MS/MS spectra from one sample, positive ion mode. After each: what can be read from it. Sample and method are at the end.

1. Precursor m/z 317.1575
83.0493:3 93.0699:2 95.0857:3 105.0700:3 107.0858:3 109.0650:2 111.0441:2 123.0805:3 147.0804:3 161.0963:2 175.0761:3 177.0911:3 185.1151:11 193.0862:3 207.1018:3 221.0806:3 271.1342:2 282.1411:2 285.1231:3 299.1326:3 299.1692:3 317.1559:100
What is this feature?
Ion formula C13H26NaO7+; adduct and structure open. Another ion of the same compound would help confirm this. Observed at 4.5 min.
Peaks: 317.1559 C13H26NaO7+ (precursor); 207.1018 C12H15O3+; 193.0862 C11H13O3+; 185.1151 C8H18NaO3+; 177.0911 C11H13O2+; 175.0761 C11H11O2+; 161.0963 C11H13O+; 147.0804 C10H11O+; 123.0805 C8H11O+; 111.0441 C6H7O2+; 109.0650 C7H9O+; 107.0858 C8H11+; 105.0700 C8H9+; 95.0857 C7H11+; 93.0699 C7H9+; 83.0493 C5H7O+

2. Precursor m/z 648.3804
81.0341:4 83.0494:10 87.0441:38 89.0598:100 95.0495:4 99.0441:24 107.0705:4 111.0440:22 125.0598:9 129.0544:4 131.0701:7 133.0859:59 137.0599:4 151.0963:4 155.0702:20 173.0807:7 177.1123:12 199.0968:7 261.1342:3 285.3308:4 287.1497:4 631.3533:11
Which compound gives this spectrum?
C28H58NO15+; most likely C28H54O15 as [M+NH4]+. No structure assigned. Observed at 4.6 min.
Peaks: 631.3533 C28H55O15+; 287.1497 C14H23O6+; 199.0968 C10H15O4+; 177.1123 C8H17O4+; 173.0807 C8H13O4+; 155.0702 C8H11O3+; 137.0599 C8H9O2+; 133.0859 C6H13O3+; 131.0701 C6H11O3+; 129.0544 C6H9O3+; 125.0598 C7H9O2+; 111.0440 C6H7O2+; 99.0441 C5H7O2+; 89.0598 C4H9O2+; 87.0441 C4H7O2+; 83.0494 C5H7O+
Possible structures for C28H54O15 [M+NH4]+ (probability): OCCOCCOCCOCCOCCOCCOC1COC2C(OCCOCCOCCOCCOCCO)COC12 (in silico): 0.14; something else: 0.86

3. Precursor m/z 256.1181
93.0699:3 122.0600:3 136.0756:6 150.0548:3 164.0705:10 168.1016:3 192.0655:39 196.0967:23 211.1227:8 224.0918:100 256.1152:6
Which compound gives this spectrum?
C12H18NO5+; most likely C12H17NO5 as [M+H]+. No structure assigned. Observed at 4.7 min.
Peaks: 256.1152 C12H18NO5+ (precursor); 224.0918 C11H14NO4+; 196.0967 C10H14NO3+; 192.0655 C10H10NO3+; 164.0705 C9H10NO2+; 136.0756 C8H10NO+
Possible structures for C12H17NO5 [M+H]+ (probability): COC(=O)CCC1(C)C=C(CC(=O)OC)NC1=O: 0.08; COC(=O)C=C1CNC(=O)C1(C)CCC(=O)OC: 0.06; COC(=O)CCC1C(=O)NC2(C)OC(=O)CC12C: 0.04; something else: 0.82

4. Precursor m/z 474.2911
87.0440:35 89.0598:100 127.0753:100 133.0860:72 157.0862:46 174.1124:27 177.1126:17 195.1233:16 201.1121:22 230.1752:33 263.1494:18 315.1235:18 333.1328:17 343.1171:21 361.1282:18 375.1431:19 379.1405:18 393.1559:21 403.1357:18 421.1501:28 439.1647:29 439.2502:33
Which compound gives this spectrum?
Ion formula C20H44NO11+; adduct and structure open. Observed at 4.7 min.
Peaks: 230.1752 C12H24NO3+; 201.1121 C10H17O4+; 195.1233 C8H19O5+; 177.1126 C8H17O4+; 174.1124 C8H16NO3+; 157.0862 C8H13O3+; 133.0860 C6H13O3+; 127.0753 C7H11O2+; 89.0598 C4H9O2+; 87.0440 C4H7O2+

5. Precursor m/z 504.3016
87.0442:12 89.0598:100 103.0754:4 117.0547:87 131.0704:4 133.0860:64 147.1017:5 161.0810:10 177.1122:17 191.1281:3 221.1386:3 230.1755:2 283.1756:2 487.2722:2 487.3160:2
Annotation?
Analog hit: undecaethylene glycol | OCCOCCOCCOCCOCCOCCOCCOCCOCCOCCOCCO | [M+NH4]+ | delta -16.0313 | -CH4. So [M+NH4]+ of C21H42O12. The formula is firmer than the structure. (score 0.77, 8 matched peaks). Observed at 4.8 min.
Peaks: 221.1386 C10H21O5+; 177.1122 C8H17O4+; 161.0810 C7H13O4+; 133.0860 C6H13O3+; 131.0704 C6H11O3+; 117.0547 C5H9O3+; 89.0598 C4H9O2+; 87.0442 C4H7O2+

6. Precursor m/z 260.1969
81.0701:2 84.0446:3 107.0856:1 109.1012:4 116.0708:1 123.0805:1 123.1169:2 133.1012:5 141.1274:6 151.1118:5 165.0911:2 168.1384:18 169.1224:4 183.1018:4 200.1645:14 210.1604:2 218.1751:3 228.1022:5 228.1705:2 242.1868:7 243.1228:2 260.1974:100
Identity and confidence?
Formula C12H25N3O3 ([M+H]+), rings plus double bonds: 2. No structure assigned. Observed at 4.9 min.
Peaks: 260.1974 C12H26N3O3+ (precursor); 242.1868 C12H24N3O2+; 228.1705 C11H22N3O2+; 218.1751 C11H24NO3+; 210.1604 C11H20N3O+; 200.1645 C11H22NO2+; 169.1224 C10H17O2+; 168.1384 C10H18NO+; 151.1118 C10H15O+; 141.1274 C9H17O+; 133.1012 C10H13+; 123.1169 C9H15+; 123.0805 C8H11O+; 116.0708 C5H10NO2+; 109.1012 C8H13+; 107.0856 C8H11+; 84.0446 C4H6NO+; 81.0701 C6H9+

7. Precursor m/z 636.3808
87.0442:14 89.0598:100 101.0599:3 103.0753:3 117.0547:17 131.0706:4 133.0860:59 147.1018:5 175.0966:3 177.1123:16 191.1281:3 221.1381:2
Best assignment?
C27H58NO15+; most likely C27H54O15 as [M+NH4]+. No structure assigned. Likely class: Carboxylic acids and derivatives. Observed at 5.3 min.
Peaks: 177.1123 C8H17O4+; 147.1018 C7H15O3+; 133.0860 C6H13O3+; 131.0706 C6H11O3+; 117.0547 C5H9O3+; 89.0598 C4H9O2+; 87.0442 C4H7O2+
Possible structures for C27H54O15 [M+NH4]+ (probability): O=C(O)CCOCCOCCOCCOCCOCCOCCOCCOCCOCCOCCOCCOCCO: 0.18; COC(=O)COCCOCCOCCOCCOCCOCCOCCOCCOCCOCCOCCOCCO: 0.13; O=COCCOCCOCCOCCOCCOCCOCCOCCOCCOCCOCCOCCOCCO (in silico): 0.05; something else: 0.64

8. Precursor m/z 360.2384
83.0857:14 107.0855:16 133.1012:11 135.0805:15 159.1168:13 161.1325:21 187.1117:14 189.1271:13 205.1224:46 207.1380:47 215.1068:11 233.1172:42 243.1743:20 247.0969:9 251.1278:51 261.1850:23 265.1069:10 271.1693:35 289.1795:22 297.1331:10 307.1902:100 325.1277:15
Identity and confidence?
C18H34NO6+; most likely C18H30O6 as [M+NH4]+. No structure assigned. Observed at 5.3 min.
Peaks: 307.1902 C18H27O4+; 289.1795 C18H25O3+; 271.1693 C18H23O2+; 261.1850 C17H25O2+; 243.1743 C17H23O+; 189.1271 C13H17O+; 187.1117 C13H15O+; 161.1325 C12H17+; 159.1168 C12H15+; 135.0805 C9H11O+; 133.1012 C10H13+; 107.0855 C8H11+; 83.0857 C6H11+

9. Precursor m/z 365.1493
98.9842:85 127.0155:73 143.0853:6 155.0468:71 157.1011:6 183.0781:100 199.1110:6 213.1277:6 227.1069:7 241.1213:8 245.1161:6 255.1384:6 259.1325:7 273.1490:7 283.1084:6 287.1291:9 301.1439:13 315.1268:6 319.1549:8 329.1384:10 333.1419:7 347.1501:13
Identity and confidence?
Ion formula C12H31O8P2+; adduct and structure open. Observed at 5.4 min.
Peaks: 183.0781 C6H16O4P+; 157.1011 C12H13+; 155.0468 C4H12O4P+; 143.0853 C11H11+; 127.0155 C2H8O4P+; 98.9842 H4O4P+

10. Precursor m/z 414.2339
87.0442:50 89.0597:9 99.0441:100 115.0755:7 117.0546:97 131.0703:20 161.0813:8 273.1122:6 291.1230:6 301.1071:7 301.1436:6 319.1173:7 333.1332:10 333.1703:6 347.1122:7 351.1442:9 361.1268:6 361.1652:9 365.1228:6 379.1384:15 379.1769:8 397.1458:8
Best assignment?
C17H36NO10+; most likely C17H32O10 as [M+NH4]+. No structure assigned. Likely class: Carboxylic acids and derivatives. Observed at 5.5 min.
Peaks: 161.0813 C7H13O4+; 131.0703 C6H11O3+; 117.0546 C5H9O3+; 115.0755 C6H11O2+; 99.0441 C5H7O2+; 89.0597 C4H9O2+; 87.0442 C4H7O2+
Possible structures for C17H32O10 [M+NH4]+ (probability): COC(=O)CCOCCOCCOCCOCCOCCOCCC(=O)O: 0.22; COC(=O)CCOCCOCCOCCOCCOCCOCC(=O)OC: 0.10; something else: 0.68

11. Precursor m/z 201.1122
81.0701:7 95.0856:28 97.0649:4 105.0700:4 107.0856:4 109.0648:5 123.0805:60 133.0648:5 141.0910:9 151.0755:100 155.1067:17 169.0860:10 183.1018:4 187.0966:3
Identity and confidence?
Level 3: related to the [M+H]+ ion of Cantharidin, CC12C(=O)OC(=O)C1(C)C1CCC2O1, with +H4 (+4.0313 Da). So [M+H]+ of C10H16O4. Reads as four more hydrogens. The formula is firmer than the structure. Observed at 5.5 min.
Peaks: 183.1018 C10H15O3+; 169.0860 C9H13O3+; 155.1067 C9H15O2+; 151.0755 C9H11O2+; 141.0910 C8H13O2+; 133.0648 C9H9O+; 123.0805 C8H11O+; 109.0648 C7H9O+; 107.0856 C8H11+; 105.0700 C8H9+; 95.0856 C7H11+; 81.0701 C6H9+

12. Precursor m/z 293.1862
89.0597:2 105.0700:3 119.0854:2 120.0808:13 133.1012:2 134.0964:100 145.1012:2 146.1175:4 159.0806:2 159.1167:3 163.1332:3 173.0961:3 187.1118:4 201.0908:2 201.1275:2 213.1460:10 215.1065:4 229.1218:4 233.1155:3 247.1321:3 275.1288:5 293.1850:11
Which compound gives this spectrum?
C16H25N2O3+; most likely C16H24N2O3 as [M+H]+. No structure assigned. Observed at 5.5 min.
Peaks: 293.1850 C16H25N2O3+ (precursor); 187.1118 C13H15O+; 146.1175 C7H16NO2+; 134.0964 C9H12N+; 120.0808 C8H10N+

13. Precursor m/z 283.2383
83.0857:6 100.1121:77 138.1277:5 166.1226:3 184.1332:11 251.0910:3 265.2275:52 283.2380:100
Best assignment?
Ion formula C16H31N2O2+; adduct and structure open. Observed at 5.5 min.
Peaks: 283.2380 C16H31N2O2+ (precursor); 265.2275 C16H29N2O+; 184.1332 C10H18NO2+; 166.1226 C10H16NO+; 138.1277 C9H16N+; 100.1121 C6H14N+; 83.0857 C6H11+

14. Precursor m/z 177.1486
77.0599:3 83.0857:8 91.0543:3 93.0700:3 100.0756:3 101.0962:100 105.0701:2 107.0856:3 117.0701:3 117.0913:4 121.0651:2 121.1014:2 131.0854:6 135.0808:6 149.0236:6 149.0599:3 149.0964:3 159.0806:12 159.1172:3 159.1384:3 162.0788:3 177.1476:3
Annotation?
C9H21O3+; most likely C9H20O3 as [M+H]+. No structure assigned. Likely class: Organooxygen compounds. Observed at 5.6 min.
Peaks: 177.1476 C9H21O3+ (precursor); 101.0962 C6H13O+; 83.0857 C6H11+
Possible structures for C9H20O3 [M+H]+ (probability): 1-(1-propoxypropan-2-yloxy)propan-2-ol, CCCOCC(C)OCC(C)O: 0.13; something else: 0.87

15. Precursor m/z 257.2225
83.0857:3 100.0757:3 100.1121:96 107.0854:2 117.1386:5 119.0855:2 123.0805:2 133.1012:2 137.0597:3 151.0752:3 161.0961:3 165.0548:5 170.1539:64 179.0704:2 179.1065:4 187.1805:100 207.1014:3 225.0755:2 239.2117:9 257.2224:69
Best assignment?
Ion formula C14H29N2O2+; adduct and structure open. Observed at 5.6 min.
Peaks: 257.2224 C14H29N2O2+ (precursor); 239.2117 C14H27N2O+; 187.1805 C10H23N2O+; 170.1539 C10H20NO+; 117.1386 C6H17N2+; 100.1121 C6H14N+

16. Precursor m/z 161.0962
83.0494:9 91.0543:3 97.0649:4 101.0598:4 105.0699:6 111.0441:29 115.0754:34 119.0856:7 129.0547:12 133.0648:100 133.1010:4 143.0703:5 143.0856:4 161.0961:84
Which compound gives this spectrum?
Ion formula C11H13O+; adduct and structure open. Observed at 5.6 min.
Peaks: 161.0961 C11H13O+ (precursor); 133.0648 C9H9O+; 119.0856 C9H11+; 105.0699 C8H9+; 97.0649 C6H9O+; 83.0494 C5H7O+

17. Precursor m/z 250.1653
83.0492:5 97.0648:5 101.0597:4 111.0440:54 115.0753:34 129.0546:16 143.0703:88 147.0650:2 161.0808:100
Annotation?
C11H24NO5+; most likely C11H20O5 as [M+NH4]+. No structure assigned. Observed at 5.7 min.
Peaks: 161.0808 C7H13O4+; 129.0546 C6H9O3+; 115.0753 C6H11O2+; 111.0440 C6H7O2+; 97.0648 C6H9O+; 83.0492 C5H7O+
Possible structures for C11H20O5 [M+NH4]+ (probability): 7-(4-hydroxybutoxy)-7-oxoheptanoic acid, O=C(O)CCCCCC(=O)OCCCCO: 0.11; 6-O-(4-hydroxybutyl) 1-O-methyl hexanedioate, COC(=O)CCCCC(=O)OCCCCO: 0.08; something else: 0.81

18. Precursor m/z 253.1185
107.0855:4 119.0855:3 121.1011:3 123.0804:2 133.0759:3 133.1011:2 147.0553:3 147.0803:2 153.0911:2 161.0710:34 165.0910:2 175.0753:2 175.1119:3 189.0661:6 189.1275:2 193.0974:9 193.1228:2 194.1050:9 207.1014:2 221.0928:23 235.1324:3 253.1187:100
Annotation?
C12H17N2O4+; most likely C12H16N2O4 as [M+H]+. No structure assigned. Observed at 5.7 min.
Peaks: 253.1187 C12H17N2O4+ (precursor); 221.0928 C11H13N2O3+; 194.1050 C10H14N2O2+•; 193.0974 C10H13N2O2+; 189.0661 C10H9N2O2+; 175.0753 C11H11O2+; 165.0910 C10H13O2+; 161.0710 C9H9N2O+; 153.0911 C9H13O2+; 147.0803 C10H11O+; 147.0553 C8H7N2O+; 133.1011 C10H13+; 133.0759 C8H9N2+; 123.0804 C8H11O+; 121.1011 C9H13+; 119.0855 C9H11+; 107.0855 C8H11+
Possible structures for C12H16N2O4 [M+H]+ (probability): methyl 3-[5-(3-methoxy-3-oxopropyl)pyrazin-2-yl]propanoate, COC(=O)CCc1cnc(CCC(=O)OC)cn1: 0.11; something else: 0.89

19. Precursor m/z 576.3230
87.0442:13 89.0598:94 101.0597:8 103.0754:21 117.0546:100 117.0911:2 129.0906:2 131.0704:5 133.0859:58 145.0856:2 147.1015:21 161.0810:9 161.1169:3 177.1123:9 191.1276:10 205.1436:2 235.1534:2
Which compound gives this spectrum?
C24H50NO14+; most likely C24H46O14 as [M+NH4]+. No structure assigned. Likely class: Carboxylic acids and derivatives. Observed at 5.8 min.
Peaks: 191.1276 C9H19O4+; 177.1123 C8H17O4+; 161.0810 C7H13O4+; 147.1015 C7H15O3+; 133.0859 C6H13O3+; 131.0704 C6H11O3+; 117.0546 C5H9O3+; 103.0754 C5H11O2+; 101.0597 C5H9O2+; 89.0598 C4H9O2+; 87.0442 C4H7O2+
Possible structures for C24H46O14 [M+NH4]+ (probability): O=C(O)CCOCCOCCOCCOCCOCCOCCOCCOCCOCCOCCC(=O)O: 0.24; COC(=O)COCCOCCOCCOCCOCCOCCOCCOCCOCCOCC(=O)OC: 0.22; something else: 0.54

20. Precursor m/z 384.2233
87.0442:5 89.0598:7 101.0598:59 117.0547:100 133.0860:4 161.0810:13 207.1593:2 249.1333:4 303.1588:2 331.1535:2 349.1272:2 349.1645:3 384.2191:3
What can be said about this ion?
C16H34NO9+; most likely C16H30O9 as [M+NH4]+. No structure assigned. Observed at 5.8 min.
Peaks: 384.2191 C16H34NO9+ (precursor); 161.0810 C7H13O4+; 117.0547 C5H9O3+; 101.0598 C5H9O2+; 89.0598 C4H9O2+; 87.0442 C4H7O2+
Possible structures for C16H30O9 [M+NH4]+ (probability): CCOC(=O)CCOCCOCCOCCOCCOCC(=O)OC: 0.10; COC(=O)COCCOCCOCCOCCOCCOCC(C)=O (in silico): 0.05; something else: 0.85

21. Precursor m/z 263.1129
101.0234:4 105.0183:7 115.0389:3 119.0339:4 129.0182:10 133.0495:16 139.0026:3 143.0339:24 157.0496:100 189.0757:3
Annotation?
C11H19O7+; most likely C11H18O7 as [M+H]+. No structure assigned. Likely class: Carboxylic acids and derivatives. Observed at 5.8 min.
Peaks: 157.0496 C7H9O4+; 143.0339 C6H7O4+; 133.0495 C5H9O4+; 129.0182 C5H5O4+; 105.0183 C3H5O4+

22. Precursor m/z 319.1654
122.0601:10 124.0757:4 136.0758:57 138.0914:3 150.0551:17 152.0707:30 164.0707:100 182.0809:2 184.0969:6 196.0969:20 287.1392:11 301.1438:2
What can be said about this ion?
C17H23N2O4+; most likely C17H22N2O4 as [M+H]+. No structure assigned. Observed at 5.9 min.
Peaks: 287.1392 C16H19N2O3+; 196.0969 C10H14NO3+; 184.0969 C9H14NO3+; 164.0707 C9H10NO2+; 152.0707 C8H10NO2+; 150.0551 C8H8NO2+; 136.0758 C8H10NO+; 122.0601 C7H8NO+

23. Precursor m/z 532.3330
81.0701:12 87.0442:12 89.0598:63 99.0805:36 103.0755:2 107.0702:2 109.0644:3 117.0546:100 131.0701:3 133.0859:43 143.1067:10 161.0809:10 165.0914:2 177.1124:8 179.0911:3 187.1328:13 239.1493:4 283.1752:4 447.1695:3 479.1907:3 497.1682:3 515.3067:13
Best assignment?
C23H50NO12+; most likely C23H46O12 as [M+NH4]+. No structure assigned. Observed at 5.9 min.
Peaks: 515.3067 C23H47O12+; 283.1752 C12H27O7+; 239.1493 C10H23O6+; 187.1328 C10H19O3+; 177.1124 C8H17O4+; 161.0809 C7H13O4+; 143.1067 C8H15O2+; 133.0859 C6H13O3+; 117.0546 C5H9O3+; 99.0805 C6H11O+; 89.0598 C4H9O2+; 87.0442 C4H7O2+; 81.0701 C6H9+

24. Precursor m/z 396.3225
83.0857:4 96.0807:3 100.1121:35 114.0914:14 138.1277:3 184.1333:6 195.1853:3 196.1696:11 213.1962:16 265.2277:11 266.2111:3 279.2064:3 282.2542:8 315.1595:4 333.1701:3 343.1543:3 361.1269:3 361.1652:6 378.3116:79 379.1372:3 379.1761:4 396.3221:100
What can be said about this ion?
C22H42N3O3+; most likely C22H41N3O3 as [M+H]+. No structure assigned. Observed at 6.0 min.
Peaks: 396.3221 C22H42N3O3+ (precursor); 378.3116 C22H40N3O2+; 282.2542 C16H32N3O+; 279.2064 C16H27N2O2+; 265.2277 C16H29N2O+; 213.1962 C12H25N2O+; 196.1696 C12H22NO+; 184.1333 C10H18NO2+; 138.1277 C9H16N+; 114.0914 C6H12NO+; 100.1121 C6H14N+; 83.0857 C6H11+

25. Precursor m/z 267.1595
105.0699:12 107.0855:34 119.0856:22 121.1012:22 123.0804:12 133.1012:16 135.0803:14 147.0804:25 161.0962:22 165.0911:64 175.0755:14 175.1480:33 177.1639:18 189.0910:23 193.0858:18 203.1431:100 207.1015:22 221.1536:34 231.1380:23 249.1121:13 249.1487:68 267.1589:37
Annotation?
Level 3: related to the [M+H]+ ion of Terrecyclic Acid, C=C1C(=O)CC2C3CCC(C(=O)O)C12CC3(C)C, with +H2O (+18.0106 Da). That gives C15H23O4+. The scaffold is a hypothesis. Observed at 6.0 min.
Peaks: 267.1589 C15H23O4+ (precursor); 249.1487 C15H21O3+; 231.1380 C15H19O2+; 221.1536 C14H21O2+; 203.1431 C14H19O+; 193.0858 C11H13O3+; 175.1480 C13H19+; 165.0911 C10H13O2+; 161.0962 C11H13O+; 147.0804 C10H11O+; 133.1012 C10H13+; 123.0804 C8H11O+; 121.1012 C9H13+; 119.0856 C9H11+; 107.0855 C8H11+; 105.0699 C8H9+

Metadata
Source given for the study: environmental samples
Acquired on: Q Exactive
Preparation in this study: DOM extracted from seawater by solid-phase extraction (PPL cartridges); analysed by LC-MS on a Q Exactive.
This injection: setting: coral reef; method: Q Exactive LC-MS; material: coral reef seawater dissolved organic matter; extract: solid-phase extraction (PPL)
Dataset: DOM - Curacao Coral Reef
